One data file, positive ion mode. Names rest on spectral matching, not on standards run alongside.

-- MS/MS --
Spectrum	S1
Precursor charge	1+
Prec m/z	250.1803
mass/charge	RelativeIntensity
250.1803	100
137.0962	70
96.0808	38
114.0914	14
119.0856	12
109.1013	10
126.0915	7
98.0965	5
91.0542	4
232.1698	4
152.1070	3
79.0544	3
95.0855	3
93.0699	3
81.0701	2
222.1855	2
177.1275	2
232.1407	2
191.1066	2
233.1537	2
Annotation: Composition C15H24NO2+; not identified further. Retention 401 s.
Assigned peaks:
  250.1803 = C15H24NO2+ (precursor)
  232.1698 = C15H22NO+ loss of H2O
  152.1070 = C9H14NO+ loss of C6H10O
  137.0962 = C9H13O+
  126.0915 = C7H12NO+
  119.0856 = C9H11+
  114.0914 = C6H12NO+
  109.1013 = C8H13+
  98.0965 = C6H12N+
  96.0808 = C6H10N+
  95.0855 = C7H11+
  91.0542 = C7H7+
  79.0544 = C6H7+

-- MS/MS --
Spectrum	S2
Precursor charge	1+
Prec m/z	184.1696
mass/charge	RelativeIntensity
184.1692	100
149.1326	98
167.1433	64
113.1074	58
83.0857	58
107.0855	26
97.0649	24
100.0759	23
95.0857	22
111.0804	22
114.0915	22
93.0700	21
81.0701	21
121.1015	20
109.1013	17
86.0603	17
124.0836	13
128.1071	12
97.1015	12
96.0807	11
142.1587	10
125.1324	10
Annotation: Composition C11H22NO+; not identified further. Retention 402 s.
Assigned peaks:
  184.1692 = C11H22NO+ (precursor)
  167.1433 = C11H19O+ loss of NH3
  149.1326 = C11H17+ loss of H2O + NH3
  142.1587 = C9H20N+ loss of C2H2O
  128.1071 = C7H14NO+ loss of C4H8
  125.1324 = C9H17+ loss of C2H5NO
  121.1015 = C9H13+ loss of C2H9NO
  114.0915 = C6H12NO+ loss of C5H10
  111.0804 = C7H11O+ loss of C4H11N
  109.1013 = C8H13+ loss of C3H9NO
  107.0855 = C8H11+ loss of C3H11NO
  100.0759 = C5H10NO+ loss of C6H12
  97.1015 = C7H13+ loss of C4H9NO
  97.0649 = C6H9O+ loss of C5H13N
  96.0807 = C6H10N+ loss of C5H12O
  95.0857 = C7H11+ loss of C4H11NO
  93.0700 = C7H9+ loss of C4H13NO
  86.0603 = C4H8NO+ loss of C7H14
  83.0857 = C6H11+
  81.0701 = C6H9+
Chance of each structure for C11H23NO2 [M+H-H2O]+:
  3-hydroxyundecanamide, CCCCCCCCC(O)CC(N)=O, p=5%
  none of these, p=95%

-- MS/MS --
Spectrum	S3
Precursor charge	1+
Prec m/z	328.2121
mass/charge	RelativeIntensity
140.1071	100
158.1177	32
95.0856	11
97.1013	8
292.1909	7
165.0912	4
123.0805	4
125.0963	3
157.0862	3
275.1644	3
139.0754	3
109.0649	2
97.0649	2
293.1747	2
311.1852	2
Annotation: Composition C17H30NO5+; not identified further. Retention 402 s.
Assigned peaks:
  292.1909 = C17H26NO3+ loss of 2 H2O
  158.1177 = C8H16NO2+
  140.1071 = C8H14NO+
  97.1013 = C7H13+
  95.0856 = C7H11+

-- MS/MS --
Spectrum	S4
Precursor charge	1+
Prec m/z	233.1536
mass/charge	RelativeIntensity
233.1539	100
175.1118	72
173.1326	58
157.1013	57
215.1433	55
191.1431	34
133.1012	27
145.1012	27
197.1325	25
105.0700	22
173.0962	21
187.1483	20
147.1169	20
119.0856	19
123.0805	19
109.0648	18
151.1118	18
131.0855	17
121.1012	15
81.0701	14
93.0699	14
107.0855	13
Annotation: Composition C15H21O2+; not identified further. Retention 402 s.
Assigned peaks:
  233.1539 = C15H21O2+ (precursor)
  215.1433 = C15H19O+ loss of H2O
  197.1325 = C15H17+ loss of 2 H2O
  191.1431 = C13H19O+ loss of C2H2O
  187.1483 = C14H19+ loss of CH2O2
  175.1118 = C12H15O+ loss of C3H6O
  173.1326 = C13H17+ loss of C2H4O2
  173.0962 = C12H13O+ loss of C3H8O
  157.1013 = C12H13+ loss of C3H8O2
  151.1118 = C10H15O+ loss of C5H6O
  147.1169 = C11H15+ loss of C4H6O2
  145.1012 = C11H13+ loss of C4H8O2
  133.1012 = C10H13+
  131.0855 = C10H11+
  123.0805 = C8H11O+
  121.1012 = C9H13+
  119.0856 = C9H11+
  109.0648 = C7H9O+
  107.0855 = C8H11+
  105.0700 = C8H9+
  93.0699 = C7H9+
  81.0701 = C6H9+

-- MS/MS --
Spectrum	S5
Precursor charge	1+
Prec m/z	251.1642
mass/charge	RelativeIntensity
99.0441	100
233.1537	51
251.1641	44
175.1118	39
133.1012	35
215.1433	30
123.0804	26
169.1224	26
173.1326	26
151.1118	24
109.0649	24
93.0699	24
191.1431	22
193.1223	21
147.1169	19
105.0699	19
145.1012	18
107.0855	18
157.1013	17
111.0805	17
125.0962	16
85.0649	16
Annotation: Composition C15H23O3+; not identified further. Retention 404 s.
Assigned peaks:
  251.1641 = C15H23O3+ (precursor)
  233.1537 = C15H21O2+ loss of H2O
  215.1433 = C15H19O+ loss of 2 H2O
  193.1223 = C12H17O2+ loss of C3H6O
  191.1431 = C13H19O+ loss of C2H4O2
  175.1118 = C12H15O+ loss of C3H8O2
  173.1326 = C13H17+ loss of C2H6O3
  169.1224 = C10H17O2+ loss of C5H6O
  157.1013 = C12H13+ loss of C3H10O3
  151.1118 = C10H15O+
  147.1169 = C11H15+
  145.1012 = C11H13+
  133.1012 = C10H13+
  125.0962 = C8H13O+
  123.0804 = C8H11O+
  111.0805 = C7H11O+
  109.0649 = C7H9O+
  107.0855 = C8H11+
  105.0699 = C8H9+
  99.0441 = C5H7O2+
  93.0699 = C7H9+
  85.0649 = C5H9O+

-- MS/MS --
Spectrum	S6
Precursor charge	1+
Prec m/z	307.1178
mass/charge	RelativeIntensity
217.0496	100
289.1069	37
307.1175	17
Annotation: C16H19O6+; most likely C16H18O6 as [M+H]+. No structure assigned. Retention 404 s.
Assigned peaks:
  307.1175 = C16H19O6+ (precursor)
  289.1069 = C16H17O5+ loss of H2O
  217.0496 = C12H9O4+ loss of C4H10O2

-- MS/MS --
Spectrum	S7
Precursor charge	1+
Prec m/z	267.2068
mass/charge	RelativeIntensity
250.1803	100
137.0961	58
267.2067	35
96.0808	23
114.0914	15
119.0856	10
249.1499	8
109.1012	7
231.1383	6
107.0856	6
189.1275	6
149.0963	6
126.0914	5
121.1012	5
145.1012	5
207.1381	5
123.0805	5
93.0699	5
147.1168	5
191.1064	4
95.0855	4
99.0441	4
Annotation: Composition C15H27N2O2+; not identified further. Retention 405 s.
Assigned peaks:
  267.2067 = C15H27N2O2+ (precursor)
  250.1803 = C15H24NO2+ loss of NH3
  207.1381 = C13H19O2+ loss of C2H8N2
  189.1275 = C13H17O+ loss of C2H10N2O
  149.0963 = C10H13O+
  147.1168 = C11H15+
  145.1012 = C11H13+
  137.0961 = C9H13O+
  126.0914 = C7H12NO+
  123.0805 = C8H11O+
  121.1012 = C9H13+
  119.0856 = C9H11+
  114.0914 = C6H12NO+
  109.1012 = C8H13+
  107.0856 = C8H11+
  99.0441 = C5H7O2+
  96.0808 = C6H10N+
  95.0855 = C7H11+
  93.0699 = C7H9+

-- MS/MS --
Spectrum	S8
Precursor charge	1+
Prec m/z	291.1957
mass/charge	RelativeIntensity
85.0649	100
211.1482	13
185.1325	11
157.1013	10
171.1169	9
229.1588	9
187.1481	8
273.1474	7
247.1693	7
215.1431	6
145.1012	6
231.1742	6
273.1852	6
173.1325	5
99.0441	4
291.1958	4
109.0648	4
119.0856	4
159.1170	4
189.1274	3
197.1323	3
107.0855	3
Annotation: Composition C18H27O3+; not identified further. Retention 405 s.
Assigned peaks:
  291.1958 = C18H27O3+ (precursor)
  273.1852 = C18H25O2+ loss of H2O
  247.1693 = C16H23O2+ loss of C2H4O
  231.1742 = C16H23O+ loss of C2H4O2
  229.1588 = C16H21O+ loss of C2H6O2
  215.1431 = C15H19O+ loss of C3H8O2
  211.1482 = C16H19+ loss of C2H8O3
  187.1481 = C14H19+
  185.1325 = C14H17+
  173.1325 = C13H17+
  171.1169 = C13H15+
  157.1013 = C12H13+
  145.1012 = C11H13+
  99.0441 = C5H7O2+
  85.0649 = C5H9O+

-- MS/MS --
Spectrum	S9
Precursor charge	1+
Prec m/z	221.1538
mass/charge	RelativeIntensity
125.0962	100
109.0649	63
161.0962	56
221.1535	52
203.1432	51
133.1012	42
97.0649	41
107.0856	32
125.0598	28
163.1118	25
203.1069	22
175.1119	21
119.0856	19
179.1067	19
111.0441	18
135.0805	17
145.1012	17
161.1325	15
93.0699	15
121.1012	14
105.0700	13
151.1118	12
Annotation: Composition C14H21O2+; not identified further. Retention 406 s.
Assigned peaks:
  221.1535 = C14H21O2+ (precursor)
  203.1432 = C14H19O+ loss of H2O
  179.1067 = C11H15O2+ loss of C3H6
  175.1119 = C12H15O+ loss of C2H6O
  163.1118 = C11H15O+ loss of C3H6O
  161.1325 = C12H17+ loss of C2H4O2
  161.0962 = C11H13O+ loss of C3H8O
  151.1118 = C10H15O+ loss of C4H6O
  145.1012 = C11H13+ loss of C3H8O2
  135.0805 = C9H11O+ loss of C5H10O
  133.1012 = C10H13+ loss of C4H8O2
  125.0962 = C8H13O+ loss of C6H8O
  125.0598 = C7H9O2+ loss of C7H12
  121.1012 = C9H13+
  119.0856 = C9H11+
  111.0441 = C6H7O2+
  109.0649 = C7H9O+
  107.0856 = C8H11+
  105.0700 = C8H9+
  97.0649 = C6H9O+
  93.0699 = C7H9+

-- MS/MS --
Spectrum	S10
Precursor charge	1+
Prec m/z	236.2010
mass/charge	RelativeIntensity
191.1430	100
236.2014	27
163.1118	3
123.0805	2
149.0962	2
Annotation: Composition C15H26NO+; not identified further. Retention 406 s.
Assigned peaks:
  236.2014 = C15H26NO+ (precursor)
  191.1430 = C13H19O+ loss of C2H7N

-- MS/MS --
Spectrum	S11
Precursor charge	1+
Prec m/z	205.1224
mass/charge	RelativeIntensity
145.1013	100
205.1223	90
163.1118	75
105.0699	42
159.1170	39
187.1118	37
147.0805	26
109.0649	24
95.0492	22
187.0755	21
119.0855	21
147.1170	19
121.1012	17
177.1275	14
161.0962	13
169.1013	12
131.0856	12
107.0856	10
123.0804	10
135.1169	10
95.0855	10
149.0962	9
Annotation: Composition C13H17O2+; not identified further. Retention 406 s.
Assigned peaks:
  205.1223 = C13H17O2+ (precursor)
  187.1118 = C13H15O+ loss of H2O
  177.1275 = C12H17O+ loss of CO
  169.1013 = C13H13+ loss of 2 H2O
  163.1118 = C11H15O+ loss of C2H2O
  161.0962 = C11H13O+ loss of C2H4O
  159.1170 = C12H15+ loss of CH2O2
  149.0962 = C10H13O+ loss of C3H4O
  147.1170 = C11H15+ loss of C2H2O2
  147.0805 = C10H11O+ loss of C3H6O
  145.1013 = C11H13+ loss of C2H4O2
  135.1169 = C10H15+ loss of C3H2O2
  131.0856 = C10H11+ loss of C3H6O2
  123.0804 = C8H11O+ loss of C5H6O
  121.1012 = C9H13+ loss of C4H4O2
  119.0855 = C9H11+ loss of C4H6O2
  109.0649 = C7H9O+ loss of C6H8O
  107.0856 = C8H11+ loss of C5H6O2
  105.0699 = C8H9+
  95.0855 = C7H11+
  95.0492 = C6H7O+

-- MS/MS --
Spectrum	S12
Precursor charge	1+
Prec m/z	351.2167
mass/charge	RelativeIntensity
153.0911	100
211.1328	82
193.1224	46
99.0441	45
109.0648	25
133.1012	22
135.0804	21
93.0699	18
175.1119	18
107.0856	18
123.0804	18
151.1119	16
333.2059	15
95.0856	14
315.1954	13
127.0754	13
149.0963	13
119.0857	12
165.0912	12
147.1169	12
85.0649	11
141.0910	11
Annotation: Composition C20H31O5+; not identified further. Retention 407 s.
Assigned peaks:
  333.2059 = C20H29O4+ loss of H2O
  315.1954 = C20H27O3+ loss of 2 H2O
  211.1328 = C12H19O3+
  193.1224 = C12H17O2+
  175.1119 = C12H15O+
  165.0912 = C10H13O2+
  153.0911 = C9H13O2+
  151.1119 = C10H15O+
  149.0963 = C10H13O+
  147.1169 = C11H15+
  141.0910 = C8H13O2+
  135.0804 = C9H11O+
  133.1012 = C10H13+
  127.0754 = C7H11O2+
  123.0804 = C8H11O+
  119.0857 = C9H11+
  109.0648 = C7H9O+
  107.0856 = C8H11+
  99.0441 = C5H7O2+
  95.0856 = C7H11+
  93.0699 = C7H9+
  85.0649 = C5H9O+

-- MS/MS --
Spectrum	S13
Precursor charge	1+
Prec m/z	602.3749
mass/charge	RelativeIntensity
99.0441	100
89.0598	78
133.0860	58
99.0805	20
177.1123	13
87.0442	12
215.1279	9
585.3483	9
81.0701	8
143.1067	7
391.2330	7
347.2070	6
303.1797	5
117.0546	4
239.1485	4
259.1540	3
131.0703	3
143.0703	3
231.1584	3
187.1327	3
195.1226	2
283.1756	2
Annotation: C27H56NO13+; most likely C27H52O13 as [M+NH4]+. No structure assigned. Retention 407 s.
Assigned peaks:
  585.3483 = C27H53O13+ loss of NH3
  303.1797 = C15H27O6+
  215.1279 = C11H19O4+
  177.1123 = C8H17O4+
  143.1067 = C8H15O2+
  133.0860 = C6H13O3+
  117.0546 = C5H9O3+
  99.0805 = C6H11O+
  99.0441 = C5H7O2+
  89.0598 = C4H9O2+
  87.0442 = C4H7O2+
  81.0701 = C6H9+

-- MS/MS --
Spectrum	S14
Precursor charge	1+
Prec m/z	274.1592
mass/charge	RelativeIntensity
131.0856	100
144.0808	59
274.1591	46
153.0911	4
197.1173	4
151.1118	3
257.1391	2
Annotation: C20H20N+; most likely C20H19N as [M+H]+. No structure assigned. Retention 410 s.
Assigned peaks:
  274.1591 = C20H20N+ (precursor)
  144.0808 = C10H10N+
  131.0856 = C10H11+

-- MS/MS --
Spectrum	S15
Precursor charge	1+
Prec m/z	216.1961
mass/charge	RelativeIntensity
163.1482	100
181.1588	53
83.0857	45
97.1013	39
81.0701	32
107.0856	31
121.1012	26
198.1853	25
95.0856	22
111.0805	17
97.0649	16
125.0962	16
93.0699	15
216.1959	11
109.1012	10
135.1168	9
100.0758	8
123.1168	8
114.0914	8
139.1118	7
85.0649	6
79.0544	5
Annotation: Composition C12H26NO2+; not identified further. Retention 410 s.
Assigned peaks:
  216.1959 = C12H26NO2+ (precursor)
  198.1853 = C12H24NO+ loss of H2O
  181.1588 = C12H21O+ loss of H2O + NH3
  163.1482 = C12H19+ loss of 2 H2O + NH3
  139.1118 = C9H15O+ loss of C3H11NO
  135.1168 = C10H15+ loss of C2H11NO2
  123.1168 = C9H15+ loss of C3H11NO2
  121.1012 = C9H13+ loss of C3H13NO2
  114.0914 = C6H12NO+
  111.0805 = C7H11O+
  109.1012 = C8H13+
  107.0856 = C8H11+
  100.0758 = C5H10NO+
  97.1013 = C7H13+
  97.0649 = C6H9O+
  95.0856 = C7H11+
  93.0699 = C7H9+
  85.0649 = C5H9O+
  83.0857 = C6H11+
  81.0701 = C6H9+
  79.0544 = C6H7+

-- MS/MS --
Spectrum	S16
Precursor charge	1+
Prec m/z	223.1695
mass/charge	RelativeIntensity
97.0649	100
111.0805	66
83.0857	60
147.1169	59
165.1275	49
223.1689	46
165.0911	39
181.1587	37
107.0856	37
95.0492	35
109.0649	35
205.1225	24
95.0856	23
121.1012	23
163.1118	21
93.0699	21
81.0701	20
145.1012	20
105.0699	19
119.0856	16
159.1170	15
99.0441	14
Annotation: C14H23O2+; most likely C14H22O2 as [M+H]+. No structure assigned. Retention 412 s.
Assigned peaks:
  223.1689 = C14H23O2+ (precursor)
  181.1587 = C12H21O+ loss of C2H2O
  165.1275 = C11H17O+ loss of C3H6O
  165.0911 = C10H13O2+ loss of C4H10
  163.1118 = C11H15O+ loss of C3H8O
  159.1170 = C12H15+ loss of C2H8O2
  147.1169 = C11H15+ loss of C3H8O2
  145.1012 = C11H13+ loss of C3H10O2
  121.1012 = C9H13+
  119.0856 = C9H11+
  111.0805 = C7H11O+
  109.0649 = C7H9O+
  107.0856 = C8H11+
  105.0699 = C8H9+
  99.0441 = C5H7O2+
  97.0649 = C6H9O+
  95.0856 = C7H11+
  95.0492 = C6H7O+
  93.0699 = C7H9+
  83.0857 = C6H11+
  81.0701 = C6H9+

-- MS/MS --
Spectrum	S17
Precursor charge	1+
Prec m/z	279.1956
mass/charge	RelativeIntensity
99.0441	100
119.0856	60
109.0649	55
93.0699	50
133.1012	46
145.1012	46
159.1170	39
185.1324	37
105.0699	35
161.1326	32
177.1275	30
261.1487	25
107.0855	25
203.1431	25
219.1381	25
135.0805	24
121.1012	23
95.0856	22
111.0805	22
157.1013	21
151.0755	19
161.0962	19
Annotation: C17H27O3+; most likely C17H26O3 as [M+H]+. No structure assigned. Retention 412 s.
Assigned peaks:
  219.1381 = C14H19O2+ loss of C3H8O
  203.1431 = C14H19O+ loss of C3H8O2
  185.1324 = C14H17+ loss of C3H10O3
  177.1275 = C12H17O+
  161.1326 = C12H17+
  161.0962 = C11H13O+
  159.1170 = C12H15+
  151.0755 = C9H11O2+
  145.1012 = C11H13+
  135.0805 = C9H11O+
  133.1012 = C10H13+
  121.1012 = C9H13+
  119.0856 = C9H11+
  111.0805 = C7H11O+
  109.0649 = C7H9O+
  107.0855 = C8H11+
  105.0699 = C8H9+
  99.0441 = C5H7O2+
  95.0856 = C7H11+
  93.0699 = C7H9+

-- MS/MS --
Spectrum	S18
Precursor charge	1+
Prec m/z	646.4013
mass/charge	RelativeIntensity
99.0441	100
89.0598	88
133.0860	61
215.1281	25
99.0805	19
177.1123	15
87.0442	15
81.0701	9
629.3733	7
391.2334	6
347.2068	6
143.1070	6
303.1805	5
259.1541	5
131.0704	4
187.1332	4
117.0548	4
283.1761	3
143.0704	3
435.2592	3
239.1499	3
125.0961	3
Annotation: C29H60NO14+; most likely C29H56O14 as [M+NH4]+. No structure assigned. Retention 412 s.
Assigned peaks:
  629.3733 = C29H57O14+ loss of NH3
  347.2068 = C17H31O7+
  303.1805 = C15H27O6+
  259.1541 = C13H23O5+
  215.1281 = C11H19O4+
  187.1332 = C10H19O3+
  177.1123 = C8H17O4+
  143.1070 = C8H15O2+
  133.0860 = C6H13O3+
  131.0704 = C6H11O3+
  117.0548 = C5H9O3+
  99.0805 = C6H11O+
  99.0441 = C5H7O2+
  89.0598 = C4H9O2+
  87.0442 = C4H7O2+
  81.0701 = C6H9+
Chance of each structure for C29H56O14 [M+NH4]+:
  C#CCOCCOCCOCCOCCOCCOCCOCCOCCOCCOCCOCCOCCOCCO, p=21%
  none of these, p=79%

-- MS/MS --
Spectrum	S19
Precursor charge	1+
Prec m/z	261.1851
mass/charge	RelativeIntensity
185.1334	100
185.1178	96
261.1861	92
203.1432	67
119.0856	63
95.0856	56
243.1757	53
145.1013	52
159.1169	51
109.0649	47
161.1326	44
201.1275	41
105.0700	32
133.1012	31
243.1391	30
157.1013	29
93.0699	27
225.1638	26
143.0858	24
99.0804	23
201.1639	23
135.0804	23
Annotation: Composition C17H25O2+; not identified further. Retention 413 s.
Assigned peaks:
  261.1861 = C17H25O2+ (precursor)
  225.1638 = C17H21+ loss of 2 H2O
  203.1432 = C14H19O+ loss of C3H6O
  201.1639 = C15H21+ loss of C2H4O2
  201.1275 = C14H17O+ loss of C3H8O
  185.1334 = C14H17+ loss of C3H8O2
  161.1326 = C12H17+
  159.1169 = C12H15+
  157.1013 = C12H13+
  145.1013 = C11H13+
  143.0858 = C11H11+
  135.0804 = C9H11O+
  133.1012 = C10H13+
  119.0856 = C9H11+
  109.0649 = C7H9O+
  105.0700 = C8H9+
  99.0804 = C6H11O+
  95.0856 = C7H11+
  93.0699 = C7H9+

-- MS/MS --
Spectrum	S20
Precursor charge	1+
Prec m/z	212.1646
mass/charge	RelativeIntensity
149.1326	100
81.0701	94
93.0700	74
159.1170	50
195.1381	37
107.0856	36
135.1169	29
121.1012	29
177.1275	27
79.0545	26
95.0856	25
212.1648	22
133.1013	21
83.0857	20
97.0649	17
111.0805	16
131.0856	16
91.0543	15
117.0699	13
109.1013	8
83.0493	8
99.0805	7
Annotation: Composition C12H22NO2+; not identified further. Retention 414 s.
Assigned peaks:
  212.1648 = C12H22NO2+ (precursor)
  195.1381 = C12H19O2+ loss of NH3
  177.1275 = C12H17O+ loss of H2O + NH3
  159.1170 = C12H15+ loss of 2 H2O + NH3
  149.1326 = C11H17+ loss of CH5NO2
  135.1169 = C10H15+ loss of C2H7NO2
  133.1013 = C10H13+ loss of C2H9NO2
  131.0856 = C10H11+ loss of C2H11NO2
  121.1012 = C9H13+ loss of C3H9NO2
  117.0699 = C9H9+ loss of C3H13NO2
  111.0805 = C7H11O+
  109.1013 = C8H13+
  107.0856 = C8H11+
  99.0805 = C6H11O+
  97.0649 = C6H9O+
  95.0856 = C7H11+
  93.0700 = C7H9+
  91.0543 = C7H7+
  83.0857 = C6H11+
  83.0493 = C5H7O+
  81.0701 = C6H9+
  79.0545 = C6H7+

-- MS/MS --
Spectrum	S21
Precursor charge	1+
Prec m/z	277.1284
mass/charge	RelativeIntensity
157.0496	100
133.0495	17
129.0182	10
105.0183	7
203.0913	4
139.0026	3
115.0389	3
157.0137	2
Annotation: Level 2: Triethyl citrate | C12H20O7 | [M+H]+ | CCOC(=O)CC(O)(CC(=O)OCC)C(=O)OCC No standard was run, so an isomer is possible. Retention 419 s.
Assigned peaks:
  203.0913 = C9H15O5+ loss of C3H6O2
  157.0496 = C7H9O4+
  133.0495 = C5H9O4+
  129.0182 = C5H5O4+
  115.0389 = C5H7O3+
  105.0183 = C3H5O4+

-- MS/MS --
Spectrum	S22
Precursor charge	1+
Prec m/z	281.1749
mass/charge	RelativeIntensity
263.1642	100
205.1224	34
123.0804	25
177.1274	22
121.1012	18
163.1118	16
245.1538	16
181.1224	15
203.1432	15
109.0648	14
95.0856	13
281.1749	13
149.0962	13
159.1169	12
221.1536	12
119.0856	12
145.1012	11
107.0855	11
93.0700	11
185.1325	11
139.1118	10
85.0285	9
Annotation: C16H25O4+; most likely C16H24O4 as [M+H]+. No structure assigned. Retention 420 s.
Assigned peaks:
  281.1749 = C16H25O4+ (precursor)
  263.1642 = C16H23O3+ loss of H2O
  245.1538 = C16H21O2+ loss of 2 H2O
  221.1536 = C14H21O2+ loss of C2H4O2
  205.1224 = C13H17O2+ loss of C3H8O2
  203.1432 = C14H19O+ loss of C2H6O3
  185.1325 = C14H17+ loss of C2H8O4
  181.1224 = C11H17O2+
  177.1274 = C12H17O+
  163.1118 = C11H15O+
  159.1169 = C12H15+
  149.0962 = C10H13O+
  145.1012 = C11H13+
  139.1118 = C9H15O+
  123.0804 = C8H11O+
  121.1012 = C9H13+
  119.0856 = C9H11+
  109.0648 = C7H9O+
  107.0855 = C8H11+
  95.0856 = C7H11+
  93.0700 = C7H9+
  85.0285 = C4H5O2+
Chance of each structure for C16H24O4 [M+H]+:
  CC(=O)CCC12CCC34CCC(C)(OC3(C)O1)OC24C, p=8%
  C=C1OC2OC3(C)CCC4C(C)CCC(C1C)C24OO3, p=4%
  CC1CCC2C3CCC3OC3OC4(C)CCC1C32OO4, p=3%
  none of these, p=85%

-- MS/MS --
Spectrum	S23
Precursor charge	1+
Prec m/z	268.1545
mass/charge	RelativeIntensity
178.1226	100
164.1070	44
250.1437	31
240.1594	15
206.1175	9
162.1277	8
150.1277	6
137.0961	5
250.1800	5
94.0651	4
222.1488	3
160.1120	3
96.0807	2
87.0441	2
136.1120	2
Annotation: C14H22NO4+; most likely C14H21NO4 as [M+H]+. No structure assigned. Retention 421 s.
Assigned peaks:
  250.1437 = C14H20NO3+ loss of H2O
  240.1594 = C13H22NO3+ loss of CO
  206.1175 = C12H16NO2+ loss of C2H6O2
  178.1226 = C11H16NO+ loss of C3H6O3
  164.1070 = C10H14NO+
  162.1277 = C11H16N+
  150.1277 = C10H16N+
  137.0961 = C9H13O+
  94.0651 = C6H8N+

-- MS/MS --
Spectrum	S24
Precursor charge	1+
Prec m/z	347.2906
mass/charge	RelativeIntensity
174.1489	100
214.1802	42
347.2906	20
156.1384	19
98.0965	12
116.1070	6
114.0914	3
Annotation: Composition C18H39N2O4+; not identified further. Retention 421 s.
Assigned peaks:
  347.2906 = C18H39N2O4+ (precursor)
  214.1802 = C12H24NO2+
  174.1489 = C9H20NO2+
  156.1384 = C9H18NO+
  116.1070 = C6H14NO+
  98.0965 = C6H12N+

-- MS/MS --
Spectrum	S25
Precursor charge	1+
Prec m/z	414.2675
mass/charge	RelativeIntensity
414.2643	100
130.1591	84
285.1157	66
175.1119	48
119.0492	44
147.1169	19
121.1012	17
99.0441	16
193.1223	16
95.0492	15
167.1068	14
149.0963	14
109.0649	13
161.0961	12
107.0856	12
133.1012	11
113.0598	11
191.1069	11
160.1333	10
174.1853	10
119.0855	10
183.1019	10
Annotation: Unassigned. Retention 422 s.

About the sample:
Source given for the study: environmental samples
Acquired on: Q Exactive
Study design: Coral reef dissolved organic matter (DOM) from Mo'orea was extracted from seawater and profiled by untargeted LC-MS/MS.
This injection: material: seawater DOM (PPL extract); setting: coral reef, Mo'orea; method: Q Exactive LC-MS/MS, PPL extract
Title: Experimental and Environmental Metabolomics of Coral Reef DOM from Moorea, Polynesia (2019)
